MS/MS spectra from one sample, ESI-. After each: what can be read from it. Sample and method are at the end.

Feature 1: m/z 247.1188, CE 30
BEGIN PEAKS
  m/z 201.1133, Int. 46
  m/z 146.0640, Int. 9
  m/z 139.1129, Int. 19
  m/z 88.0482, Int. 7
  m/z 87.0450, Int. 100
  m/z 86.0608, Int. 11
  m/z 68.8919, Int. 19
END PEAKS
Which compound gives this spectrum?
Ion formula C11H19O6-; adduct and structure open. (p = 0.98). Retention time: 343 s.
Annotated peaks: 201.1133: C10H17O4- (CH2O2 lost); 139.1129: C9H15O-; 87.0450: C4H7O2-

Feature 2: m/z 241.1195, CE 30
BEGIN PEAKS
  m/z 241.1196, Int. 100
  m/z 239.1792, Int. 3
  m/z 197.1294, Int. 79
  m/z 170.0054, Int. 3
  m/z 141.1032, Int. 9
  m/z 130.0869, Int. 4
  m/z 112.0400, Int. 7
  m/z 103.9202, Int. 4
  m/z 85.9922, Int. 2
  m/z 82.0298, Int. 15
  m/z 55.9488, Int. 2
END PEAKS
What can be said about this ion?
Ion C11H17N2O4-, likely [M-H]- of C11H18N2O4; structure open. Likely class: Carboxylic acids and derivatives. (p = 0.98). Retention time: 344 s.
Structure candidates for C11H18N2O4 [M-H]-, most likely first: Pyroglutamylleucine, CC(C)CC(NC(=O)C1CCC(=O)N1)C(=O)O, p=0.41; PyroglutamylIsoleucine, CCC(C)C(NC(=O)C1CCC(=O)N1)C(=O)O, p=0.28; 2-[(5-oxopyrrolidine-2-carbonyl)amino]hexanoic acid, CCCCC(NC(=O)C1CCC(=O)N1)C(=O)O, p=0.05; none of these, p=0.26
Annotated peaks: 241.1196: C11H17N2O4- precursor; 197.1294: C10H17N2O2- (CO2 lost); 141.1032: C7H13N2O-; 130.0869: C6H12NO2-; 112.0400: C5H6NO2-; 82.0298: C4H4NO-

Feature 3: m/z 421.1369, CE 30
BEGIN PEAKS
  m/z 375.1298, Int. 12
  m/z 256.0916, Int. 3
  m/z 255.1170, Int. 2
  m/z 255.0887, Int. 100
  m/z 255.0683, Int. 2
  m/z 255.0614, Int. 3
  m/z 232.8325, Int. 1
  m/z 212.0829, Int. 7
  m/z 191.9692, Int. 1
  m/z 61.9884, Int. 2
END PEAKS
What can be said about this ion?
Ion formula C18H21N4O8-; adduct and structure open. Likely class: Pteridines and derivatives. (p = 1.00). Retention time: 353 s.
Annotated peaks: 375.1298: C17H19N4O6- (CH2O2 lost); 255.0887: C13H11N4O2-; 212.0829: C12H10N3O-

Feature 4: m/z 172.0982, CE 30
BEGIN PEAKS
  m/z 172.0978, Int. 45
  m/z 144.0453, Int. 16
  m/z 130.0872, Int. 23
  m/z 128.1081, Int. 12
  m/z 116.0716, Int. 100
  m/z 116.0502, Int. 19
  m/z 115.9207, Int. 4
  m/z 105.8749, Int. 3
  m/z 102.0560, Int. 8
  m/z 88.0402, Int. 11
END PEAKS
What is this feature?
Ion C8H14NO3-, likely [M-H]- of C8H15NO3; structure open. (p = 0.97). Retention time: 353 s.
Structure candidates for C8H15NO3 [M-H]-, most likely first: 3-methyl-2-(propanoylamino)butanoic acid, CCC(=O)NC(C(=O)O)C(C)C, p=0.32; none of these, p=0.68
Annotated peaks: 172.0978: C8H14NO3- precursor; 130.0872: C6H12NO2- (C2H2O lost); 128.1081: C7H14NO- (CO2 lost); 116.0716: C5H10NO2- (C3H4O lost); 102.0560: C4H8NO2- (C4H6O lost); 88.0402: C3H6NO2- (C5H8O lost)

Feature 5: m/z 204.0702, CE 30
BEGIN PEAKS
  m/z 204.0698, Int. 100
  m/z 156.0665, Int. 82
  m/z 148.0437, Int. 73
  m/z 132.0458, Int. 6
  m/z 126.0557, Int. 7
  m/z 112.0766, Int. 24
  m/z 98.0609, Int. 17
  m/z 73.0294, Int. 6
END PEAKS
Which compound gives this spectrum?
Ion formula C8H14NO3S-; adduct and structure open. Likely class: Carboxylic acids and derivatives. (p = 1.00). Retention time: 354 s.
Annotated peaks: 204.0698: C8H14NO3S- precursor; 156.0665: C7H10NO3- (CH4S lost); 148.0437: C5H10NO2S- (C3H4O lost); 132.0458: C8H6NO- (H8O2S lost); 126.0557: C6H8NO2- (C2H6OS lost); 112.0766: C6H10NO- (C2H4O2S lost); 98.0609: C5H8NO-; 73.0294: C3H5O2-

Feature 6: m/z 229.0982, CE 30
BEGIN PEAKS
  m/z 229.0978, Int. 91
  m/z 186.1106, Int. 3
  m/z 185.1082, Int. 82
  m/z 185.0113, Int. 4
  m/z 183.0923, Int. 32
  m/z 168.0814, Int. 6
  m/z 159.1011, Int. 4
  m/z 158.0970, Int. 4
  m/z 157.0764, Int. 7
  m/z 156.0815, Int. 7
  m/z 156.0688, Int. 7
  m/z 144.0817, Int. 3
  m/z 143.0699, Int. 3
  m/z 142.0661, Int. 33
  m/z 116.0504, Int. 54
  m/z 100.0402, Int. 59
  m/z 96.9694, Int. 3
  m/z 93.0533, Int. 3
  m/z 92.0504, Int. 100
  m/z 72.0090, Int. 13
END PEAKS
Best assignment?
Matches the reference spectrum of Tetrahydroharman-3-carboxylic acid. Formula C13H14N2O2, ion [M-H]-, structure CC1NC(C(=O)O)Cc2c1[nH]c1ccccc21. Regioisomers cannot be ruled out by MS2. Compound class: Alkaloids and derivatives / Harmala alkaloids. Retention time: 362 s.
Annotated peaks: 229.0978: C13H13N2O2- precursor; 185.1082: C12H13N2- (CO2 lost); 183.0923: C12H11N2- (CH2O2 lost); 168.0814: C12H10N- (CH3NO2 lost); 158.0970: C11H12N- (C2HNO2 lost); 157.0764: C10H9N2- (C3H4O2 lost); 156.0815: C11H10N- (C2H3NO2 lost); 142.0661: C10H8N- (C3H5NO2 lost); 116.0504: C8H6N-; 100.0402: C4H6NO2-; 92.0504: C6H6N-; 72.0090: C2H2NO2-

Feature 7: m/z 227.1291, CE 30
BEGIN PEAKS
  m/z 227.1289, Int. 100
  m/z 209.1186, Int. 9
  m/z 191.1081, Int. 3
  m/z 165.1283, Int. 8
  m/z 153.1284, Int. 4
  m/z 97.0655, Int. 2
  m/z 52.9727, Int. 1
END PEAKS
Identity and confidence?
Ion C12H19O4-, likely [M-H]- of C12H20O4; structure open. (p = 0.96). Retention time: 363 s.
Annotated peaks: 227.1289: C12H19O4- precursor; 209.1186: C12H17O3- (H2O lost); 191.1081: C12H15O2- (2 H2O lost); 165.1283: C11H17O- (CH2O3 lost); 153.1284: C10H17O- (C2H2O3 lost); 97.0655: C6H9O-

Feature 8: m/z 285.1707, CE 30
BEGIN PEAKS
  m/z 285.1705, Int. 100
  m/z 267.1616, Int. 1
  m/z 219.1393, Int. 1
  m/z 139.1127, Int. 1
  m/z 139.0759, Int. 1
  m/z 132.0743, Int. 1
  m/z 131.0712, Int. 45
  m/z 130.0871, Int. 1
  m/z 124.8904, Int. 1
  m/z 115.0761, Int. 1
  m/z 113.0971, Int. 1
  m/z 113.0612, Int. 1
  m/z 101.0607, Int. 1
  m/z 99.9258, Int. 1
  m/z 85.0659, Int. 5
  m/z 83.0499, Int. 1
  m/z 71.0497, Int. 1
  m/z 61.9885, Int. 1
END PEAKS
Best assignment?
Ion formula probably C15H25O5-. (p = 0.78). Retention time: 366 s.
Annotated peaks: 285.1705: C15H25O5- precursor; 131.0712: C6H11O3-; 85.0659: C5H9O-

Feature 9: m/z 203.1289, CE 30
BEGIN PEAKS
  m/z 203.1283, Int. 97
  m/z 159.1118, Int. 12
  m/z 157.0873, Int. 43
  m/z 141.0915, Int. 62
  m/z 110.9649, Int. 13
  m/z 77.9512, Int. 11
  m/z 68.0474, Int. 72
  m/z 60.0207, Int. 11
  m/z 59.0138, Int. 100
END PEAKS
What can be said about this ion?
Ion formula C10H19O4-; adduct and structure open. (p = 0.92). Retention time: 368 s.
Annotated peaks: 203.1283: C10H19O4- precursor; 157.0873: C8H13O3- (C2H6O lost); 141.0915: C8H13O2- (C2H6O2 lost); 59.0138: C2H3O2-

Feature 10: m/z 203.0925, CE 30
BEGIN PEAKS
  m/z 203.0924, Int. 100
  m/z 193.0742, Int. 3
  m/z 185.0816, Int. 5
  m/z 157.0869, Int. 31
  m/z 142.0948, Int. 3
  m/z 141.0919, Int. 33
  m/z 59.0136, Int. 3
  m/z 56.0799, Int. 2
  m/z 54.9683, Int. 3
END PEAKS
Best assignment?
Ion formula C9H15O5-; adduct and structure open. (p = 1.00). Retention time: 370 s.
Annotated peaks: 203.0924: C9H15O5- precursor; 185.0816: C9H13O4- (H2O lost); 157.0869: C8H13O3- (CH2O2 lost); 141.0919: C8H13O2- (CH2O3 lost); 59.0136: C2H3O2-

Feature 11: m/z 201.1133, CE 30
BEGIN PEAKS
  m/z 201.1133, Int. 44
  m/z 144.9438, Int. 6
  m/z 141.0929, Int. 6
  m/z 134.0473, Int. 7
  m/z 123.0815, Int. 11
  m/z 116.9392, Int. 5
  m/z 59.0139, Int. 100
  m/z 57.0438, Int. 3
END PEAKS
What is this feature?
Ion formula C10H17O4-; adduct and structure open. (p = 1.00). Retention time: 376 s.
Annotated peaks: 201.1133: C10H17O4- precursor; 141.0929: C8H13O2- (C2H4O2 lost); 123.0815: C8H11O- (C2H6O3 lost); 59.0139: C2H3O2-

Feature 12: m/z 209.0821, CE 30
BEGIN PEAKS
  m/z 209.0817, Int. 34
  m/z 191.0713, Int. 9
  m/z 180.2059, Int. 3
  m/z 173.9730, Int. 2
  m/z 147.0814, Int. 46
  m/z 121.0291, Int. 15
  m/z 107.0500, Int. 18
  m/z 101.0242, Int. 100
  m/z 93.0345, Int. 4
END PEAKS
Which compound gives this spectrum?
Ion C11H13O4-, likely [M-H]- of C11H14O4; structure open. (p = 1.00). Retention time: 379 s.
Structure candidates for C11H14O4 [M-H]-, most likely first: gamma-3-dihydroxybenzenepentanoic acid, O=C(O)CCC(O)Cc1cccc(O)c1, p=0.19; gamma-4-dihydroxybenzenepentanoic acid, O=C(O)CCC(O)Cc1ccc(O)cc1, p=0.08; none of these, p=0.73
Annotated peaks: 209.0817: C11H13O4- precursor; 191.0713: C11H11O3- (H2O lost); 147.0814: C10H11O- (CH2O3 lost); 121.0291: C7H5O2- (C4H8O2 lost); 107.0500: C7H7O-; 101.0242: C4H5O3-; 93.0345: C6H5O-

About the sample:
Acquired on: Thermo Scientific Q Exactive Plus
